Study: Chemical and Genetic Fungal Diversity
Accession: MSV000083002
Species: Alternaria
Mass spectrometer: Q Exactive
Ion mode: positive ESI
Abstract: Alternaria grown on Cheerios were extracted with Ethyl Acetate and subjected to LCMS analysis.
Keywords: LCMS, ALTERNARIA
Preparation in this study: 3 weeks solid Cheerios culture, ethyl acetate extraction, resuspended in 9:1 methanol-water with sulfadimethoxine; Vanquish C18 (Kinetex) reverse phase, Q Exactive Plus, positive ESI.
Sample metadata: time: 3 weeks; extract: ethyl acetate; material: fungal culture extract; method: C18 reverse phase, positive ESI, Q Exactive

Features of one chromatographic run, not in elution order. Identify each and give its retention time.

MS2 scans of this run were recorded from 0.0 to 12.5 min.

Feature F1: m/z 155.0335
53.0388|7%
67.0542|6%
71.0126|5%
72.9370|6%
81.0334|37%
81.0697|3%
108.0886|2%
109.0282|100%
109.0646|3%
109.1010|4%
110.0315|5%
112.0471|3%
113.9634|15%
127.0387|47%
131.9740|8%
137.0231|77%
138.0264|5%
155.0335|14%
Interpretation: C7H7O4+; most likely C7H6O4 as [M+H]+. No structure assigned. Estimated probability 0.90. RT = 1.3 min.
Peak formulas, by exact mass: 53.0388: C4H5+; 67.0542: C5H7+ (loss of C2O4); 71.0126: C3H3O2+ (loss of C4H4O2); 81.0334: C5H5O+ (loss of C2H2O3); 109.0282: C6H5O2+ (loss of CH2O2); 127.0387: C6H7O3+ (loss of CO); 137.0231: C7H5O3+ (loss of H2O); 155.0335: C7H7O4+ (precursor)

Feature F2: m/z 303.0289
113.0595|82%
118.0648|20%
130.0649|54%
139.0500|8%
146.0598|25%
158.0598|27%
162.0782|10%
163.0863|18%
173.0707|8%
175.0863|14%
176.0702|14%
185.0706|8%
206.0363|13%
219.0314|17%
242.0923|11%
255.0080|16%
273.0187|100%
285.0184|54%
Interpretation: C12H13Cl2N2O3+; most likely C12H12Cl2N2O3 as [M+H]+. No structure assigned. Estimated probability 0.91. RT = 1.1 min.
Peak formulas, by exact mass: 113.0595: C6H9O2+; 118.0648: C8H8N+; 130.0649: C9H8N+; 139.0500: C6H7N2O2+; 146.0598: C9H8NO+; 158.0598: C10H8NO+; 162.0782: C9H10N2O+•; 163.0863: C9H11N2O+; 173.0707: C10H9N2O+; 175.0863: C10H11N2O+; 176.0702: C10H10NO2+; 185.0706: C11H9N2O+; 206.0363: C11H9ClNO+ (loss of CH4ClNO2); 219.0314: C11H8ClN2O+ (loss of CH5ClO2); 255.0080: C11H9Cl2N2O+ (loss of CH4O2); 273.0187: C11H11Cl2N2O2+ (loss of CH2O); 285.0184: C12H11Cl2N2O2+ (loss of H2O)

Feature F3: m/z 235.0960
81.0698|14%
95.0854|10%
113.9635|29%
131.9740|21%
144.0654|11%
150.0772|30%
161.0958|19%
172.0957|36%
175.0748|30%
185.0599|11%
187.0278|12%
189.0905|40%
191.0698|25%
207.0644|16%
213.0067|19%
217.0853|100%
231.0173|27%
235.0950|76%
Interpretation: Composition C13H15O4+; not identified further. Estimated probability 1.00. RT = 0.7 min.
Peak formulas, by exact mass: 81.0698: C6H9+; 95.0854: C7H11+; 161.0958: C11H13O+ (loss of C2H2O3); 175.0748: C11H11O2+ (loss of C2H4O2); 185.0599: C12H9O2+ (loss of CH6O2); 189.0905: C12H13O2+ (loss of CH2O2); 191.0698: C11H11O3+ (loss of C2H4O); 207.0644: C11H11O4+ (loss of C2H4); 217.0853: C13H13O3+ (loss of H2O); 235.0950: C13H15O4+ (precursor)
Chance of each structure for C13H14O4 [M+H]+: Monavalerolactone, Cc1cc(O)cc(O)c1C=C1CC(C)OC1=O 0.14; not listed 0.86

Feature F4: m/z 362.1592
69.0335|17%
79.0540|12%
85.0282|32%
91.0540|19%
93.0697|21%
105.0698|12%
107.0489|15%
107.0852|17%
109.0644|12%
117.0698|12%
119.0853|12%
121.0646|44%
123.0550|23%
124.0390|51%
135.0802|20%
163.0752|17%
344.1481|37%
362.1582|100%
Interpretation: C19H24NO6+; most likely C19H23NO6 as [M+H]+. No structure assigned. Estimated probability 0.79. RT = 0.9 min.
Peak formulas, by exact mass: 69.0335: C4H5O+; 79.0540: C6H7+; 85.0282: C4H5O2+; 91.0540: C7H7+; 93.0697: C7H9+; 105.0698: C8H9+; 107.0489: C7H7O+; 107.0852: C8H11+; 109.0644: C7H9O+; 117.0698: C9H9+; 119.0853: C9H11+; 121.0646: C8H9O+; 124.0390: C6H6NO2+; 135.0802: C9H11O+; 163.0752: C10H11O2+; 344.1481: C19H22NO5+ (loss of H2O); 362.1582: C19H24NO6+ (precursor)

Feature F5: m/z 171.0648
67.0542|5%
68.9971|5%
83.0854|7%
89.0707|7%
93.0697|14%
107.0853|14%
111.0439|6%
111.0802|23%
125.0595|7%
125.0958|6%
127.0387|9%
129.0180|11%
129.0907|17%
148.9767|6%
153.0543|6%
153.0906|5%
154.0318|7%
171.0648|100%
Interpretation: C8H11O4+; most likely C8H10O4 as [M+H]+. No structure assigned. Estimated probability 0.98. RT = 1.3 min.
Peak formulas, by exact mass: 67.0542: C5H7+; 68.9971: C3HO2+; 83.0854: C6H11+ (loss of C2O4); 93.0697: C7H9+ (loss of CH2O4); 111.0439: C6H7O2+ (loss of C2H4O2); 125.0595: C7H9O2+ (loss of CH2O2); 127.0387: C6H7O3+ (loss of C2H4O); 129.0180: C5H5O4+ (loss of C3H6); 153.0543: C8H9O3+ (loss of H2O); 171.0648: C8H11O4+ (precursor)

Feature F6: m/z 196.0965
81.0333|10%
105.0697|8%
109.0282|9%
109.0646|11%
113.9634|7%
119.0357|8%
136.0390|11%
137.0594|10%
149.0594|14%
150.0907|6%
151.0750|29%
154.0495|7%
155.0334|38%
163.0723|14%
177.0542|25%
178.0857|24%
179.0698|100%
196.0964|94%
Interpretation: Composition C10H14NO3+; not identified further. Estimated probability 1.00. RT = 1.2 min.
Peak formulas, by exact mass: 81.0333: C5H5O+; 105.0697: C8H9+ (loss of C2H5NO3); 109.0282: C6H5O2+ (loss of C4H9NO); 109.0646: C7H9O+ (loss of C3H5NO2); 136.0390: C7H6NO2+ (loss of C3H8O); 137.0594: C8H9O2+ (loss of C2H5NO); 149.0594: C9H9O2+ (loss of CH5NO); 150.0907: C9H12NO+ (loss of CH2O2); 151.0750: C9H11O2+ (loss of CH3NO); 154.0495: C7H8NO3+ (loss of C3H6); 178.0857: C10H12NO2+ (loss of H2O); 179.0698: C10H11O3+ (loss of NH3); 196.0964: C10H14NO3+ (precursor)

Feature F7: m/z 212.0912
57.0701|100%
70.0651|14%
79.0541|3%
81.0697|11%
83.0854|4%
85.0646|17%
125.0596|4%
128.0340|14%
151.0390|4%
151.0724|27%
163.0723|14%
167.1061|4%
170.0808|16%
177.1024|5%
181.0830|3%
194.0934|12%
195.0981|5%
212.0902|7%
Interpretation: Composition C10H14NO4+; not identified further. Estimated probability 1.00. RT = 0.9 min.
Peak formulas, by exact mass: 57.0701: C4H9+; 70.0651: C4H8N+; 81.0697: C6H9+; 85.0646: C5H9O+; 125.0596: C7H9O2+ (loss of C3H5NO2); 128.0340: C5H6NO3+ (loss of C5H8O); 151.0390: C8H7O3+ (loss of C2H7NO); 170.0808: C8H12NO3+ (loss of C2H2O); 212.0902: C10H14NO4+ (precursor)

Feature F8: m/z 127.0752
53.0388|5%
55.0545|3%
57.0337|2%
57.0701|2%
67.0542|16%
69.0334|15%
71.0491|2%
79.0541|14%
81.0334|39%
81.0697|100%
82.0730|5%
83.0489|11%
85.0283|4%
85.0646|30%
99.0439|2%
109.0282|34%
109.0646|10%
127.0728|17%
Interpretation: Composition C7H11O2+; not identified further. Estimated probability 1.00. RT = 0.7 min.
Peak formulas, by exact mass: 53.0388: C4H5+ (loss of C3H6O2); 67.0542: C5H7+ (loss of C2H4O2); 69.0334: C4H5O+ (loss of C3H6O); 79.0541: C6H7+ (loss of CH4O2); 81.0334: C5H5O+ (loss of C2H6O); 81.0697: C6H9+ (loss of CH2O2); 83.0489: C5H7O+ (loss of C2H4O); 85.0283: C4H5O2+ (loss of C3H6); 85.0646: C5H9O+ (loss of C2H2O); 109.0646: C7H9O+ (loss of H2O)

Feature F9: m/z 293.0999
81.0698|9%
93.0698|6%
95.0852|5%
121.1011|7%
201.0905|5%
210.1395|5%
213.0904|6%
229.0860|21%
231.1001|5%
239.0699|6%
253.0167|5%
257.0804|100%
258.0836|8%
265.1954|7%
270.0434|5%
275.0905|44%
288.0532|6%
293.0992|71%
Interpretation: [M+H]+ of C15H16O6. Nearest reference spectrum Altenuene, COc1cc(O)c2c(c1)C1=CC(O)C(O)CC1(C)OC2=O; the fit is partial, so an isomer is as likely. Class: Benzopyrans. RT = 0.9 min.
Peak formulas, by exact mass: 201.0905: C13H13O2+ (loss of C2H4O4); 213.0904: C14H13O2+ (loss of CH4O4); 229.0860: C14H13O3+ (loss of CH2O2 + H2O); 239.0699: C15H11O3+ (loss of 3 H2O); 257.0804: C15H13O4+ (loss of 2 H2O); 275.0905: C15H15O5+ (loss of H2O); 293.0992: C15H17O6+ (precursor)

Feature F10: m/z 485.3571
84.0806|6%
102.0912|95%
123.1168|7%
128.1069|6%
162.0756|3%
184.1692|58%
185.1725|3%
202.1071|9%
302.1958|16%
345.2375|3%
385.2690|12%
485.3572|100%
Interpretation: C26H49N2O6+; most likely C26H48N2O6 as [M+H]+. No structure assigned. Class: Piperidines. Estimated probability 0.99. RT = 0.9 min.
Peak formulas, by exact mass: 84.0806: C5H10N+; 102.0912: C5H12NO+; 123.1168: C9H15+; 128.1069: C7H14NO+; 184.1692: C11H22NO+; 202.1071: C9H16NO4+; 302.1958: C15H28NO5+; 385.2690: C20H37N2O5+; 485.3572: C26H49N2O6+ (precursor)
Chance of each structure for C26H48N2O6 [M+H]+: CC1(C)CC(OC(=O)CCC(=O)OC2CC(C)(C)N(CCO)C(C)(C)C2)CC(C)(C)N1CCO 0.49; CCON1C(C)(C)CC(OC(=O)CCC(=O)OC2CC(C)(C)N(OCC)C(C)(C)C2)CC1(C)C 0.05; not listed 0.46

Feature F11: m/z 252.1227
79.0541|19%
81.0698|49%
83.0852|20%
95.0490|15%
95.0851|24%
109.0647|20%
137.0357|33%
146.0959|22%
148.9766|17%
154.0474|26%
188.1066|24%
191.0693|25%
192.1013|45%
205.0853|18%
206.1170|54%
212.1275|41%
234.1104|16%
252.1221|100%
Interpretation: Composition C13H18NO4+; not identified further. Estimated probability 0.99. RT = 0.9 min.
Peak formulas, by exact mass: 79.0541: C6H7+; 81.0698: C6H9+; 83.0852: C6H11+; 95.0490: C6H7O+; 95.0851: C7H11+; 109.0647: C7H9O+; 146.0959: C10H12N+; 188.1066: C12H14NO+ (loss of CH2O2 + H2O); 191.0693: C11H11O3+ (loss of C2H7NO); 192.1013: C11H14NO2+ (loss of C2H4O2); 205.0853: C12H13O3+ (loss of CH5NO); 206.1170: C12H16NO2+ (loss of CH2O2); 252.1221: C13H18NO4+ (precursor)

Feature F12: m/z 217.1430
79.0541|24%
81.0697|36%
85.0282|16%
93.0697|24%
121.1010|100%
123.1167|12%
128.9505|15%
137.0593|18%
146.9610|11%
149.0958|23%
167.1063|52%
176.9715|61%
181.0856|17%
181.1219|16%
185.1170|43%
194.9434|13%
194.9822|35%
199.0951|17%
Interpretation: C11H21O4+; most likely C11H20O4 as [M+H]+. No structure assigned. Estimated probability 0.94. RT = 1.1 min.
Peak formulas, by exact mass: 79.0541: C6H7+; 81.0697: C6H9+; 85.0282: C4H5O2+; 93.0697: C7H9+; 123.1167: C9H15+ (loss of C2H6O4); 137.0593: C8H9O2+ (loss of C3H12O2); 149.0958: C10H13O+ (loss of CH8O3); 167.1063: C10H15O2+ (loss of CH6O2); 181.1219: C11H17O2+ (loss of 2 H2O); 185.1170: C10H17O3+ (loss of CH4O)

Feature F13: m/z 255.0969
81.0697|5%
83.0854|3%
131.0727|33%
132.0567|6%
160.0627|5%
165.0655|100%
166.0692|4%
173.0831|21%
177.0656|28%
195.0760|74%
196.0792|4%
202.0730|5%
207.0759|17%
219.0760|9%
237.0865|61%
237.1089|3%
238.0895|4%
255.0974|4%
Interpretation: Composition C11H15N2O5+; not identified further. Class: Benzene and substituted derivatives. Estimated probability 1.00. RT = 1.4 min.
Peak formulas, by exact mass: 81.0697: C6H9+; 131.0727: C9H9N+•; 165.0655: C8H9N2O2+ (loss of C3H6O3); 177.0656: C9H9N2O2+ (loss of C2H6O3); 195.0760: C9H11N2O3+ (loss of C2H4O2); 207.0759: C10H11N2O3+ (loss of CH4O2); 219.0760: C11H11N2O3+ (loss of 2 H2O); 237.0865: C11H13N2O4+ (loss of H2O); 255.0974: C11H15N2O5+ (precursor)

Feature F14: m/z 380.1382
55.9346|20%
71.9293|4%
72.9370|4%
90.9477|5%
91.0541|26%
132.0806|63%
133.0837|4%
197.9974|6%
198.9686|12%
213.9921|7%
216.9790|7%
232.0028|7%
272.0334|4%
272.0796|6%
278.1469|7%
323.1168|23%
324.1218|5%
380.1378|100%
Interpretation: Best structure, with high confidence: Benzomalvin B, CN1C(=O)c2ccccc2-n2c(nc3ccccc3c2=O)C1=Cc1ccccc1 (C24H17N3O2, [M+H]+). Class: Pyrimidodiazepines. Estimated probability 0.92. RT = 1.3 min.
Peak formulas, by exact mass: 91.0541: C7H7+ benzyl/tropylium; 132.0806: C9H10N+; 323.1168: C22H15N2O+ (loss of C2H3NO); 380.1378: C24H18N3O2+ (precursor)
Chance of each structure for C24H17N3O2 [M+H]+: Benzomalvin B, CN1C(=O)c2ccccc2-n2c(nc3ccccc3c2=O)C1=Cc1ccccc1 0.92; not listed 0.08

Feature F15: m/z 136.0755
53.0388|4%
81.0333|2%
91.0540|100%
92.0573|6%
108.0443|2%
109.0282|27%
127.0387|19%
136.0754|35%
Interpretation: Composition C8H10NO+; not identified further. Estimated probability 1.00. RT = 1.5 min.
Peak formulas, by exact mass: 53.0388: C4H5+ (loss of C4H5NO); 91.0540: C7H7+ (loss of CH3NO); 136.0754: C8H10NO+ (precursor)

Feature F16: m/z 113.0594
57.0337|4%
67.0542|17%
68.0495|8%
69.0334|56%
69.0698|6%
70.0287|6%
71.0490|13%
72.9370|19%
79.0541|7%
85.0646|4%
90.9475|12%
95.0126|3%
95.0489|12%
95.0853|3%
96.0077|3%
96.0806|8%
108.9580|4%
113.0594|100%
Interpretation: Composition C6H9O2+; not identified further. Possibly formed in the source. Estimated probability 1.00. RT = 1.4 min.
Peak formulas, by exact mass: 57.0337: C3H5O+ (loss of C3H4O); 67.0542: C5H7+ (loss of CH2O2); 69.0334: C4H5O+ (loss of C2H4O); 69.0698: C5H9+ (loss of CO2); 71.0490: C4H7O+ (loss of C2H2O); 85.0646: C5H9O+ (loss of CO); 95.0489: C6H7O+ (loss of H2O); 113.0594: C6H9O2+ (precursor)

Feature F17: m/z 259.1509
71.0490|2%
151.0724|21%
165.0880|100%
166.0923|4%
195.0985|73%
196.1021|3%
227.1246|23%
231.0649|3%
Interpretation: C9H19N6O3+; most likely C9H18N6O3 as [M+H]+. No structure assigned. Estimated probability 0.97. RT = 1.3 min.
Peak formulas, by exact mass: 165.0880: C6H9N6+ (loss of C3H10O3); 195.0985: C7H11N6O+ (loss of C2H8O2); 227.1246: C8H15N6O2+ (loss of CH4O)
Chance of each structure for C9H18N6O3 [M+H]+: COCNc1nc(NCOC)nc(NCOC)n1 0.45; COCNc1nc(N)nc(N(COC)COC)n1 0.24; not listed 0.31

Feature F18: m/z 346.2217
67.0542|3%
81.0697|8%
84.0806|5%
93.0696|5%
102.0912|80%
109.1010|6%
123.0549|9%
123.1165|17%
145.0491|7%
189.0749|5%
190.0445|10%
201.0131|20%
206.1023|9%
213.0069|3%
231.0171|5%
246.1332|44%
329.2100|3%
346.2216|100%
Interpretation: C17H32NO6+; most likely C17H31NO6 as [M+H]+. No structure assigned. Estimated probability 0.96. RT = 0.7 min.
Peak formulas, by exact mass: 81.0697: C6H9+; 84.0806: C5H10N+; 93.0696: C7H9+; 102.0912: C5H12NO+; 109.1010: C8H13+; 123.1165: C9H15+; 145.0491: C6H9O4+; 189.0749: C8H13O5+; 206.1023: C8H16NO5+; 246.1332: C11H20NO5+; 346.2216: C17H32NO6+ (precursor)
Chance of each structure for C17H31NO6 [M+H]+: CC1(C)CC(O)CC(C)(C)N1CCOC(=O)CCC(=O)OCCO (in silico) 0.16; COC(=O)CC(OCCN1C(C)(C)CC(O)CC1(C)C)C(=O)OC 0.03; not listed 0.81

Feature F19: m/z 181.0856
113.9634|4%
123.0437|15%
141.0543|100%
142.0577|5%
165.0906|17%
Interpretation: Composition C10H13O3+; not identified further. Estimated probability 0.99. RT = 0.8 min.
Peak formulas, by exact mass: 123.0437: C7H7O2+ (loss of C3H6O); 141.0543: C7H9O3+ (loss of C3H4)
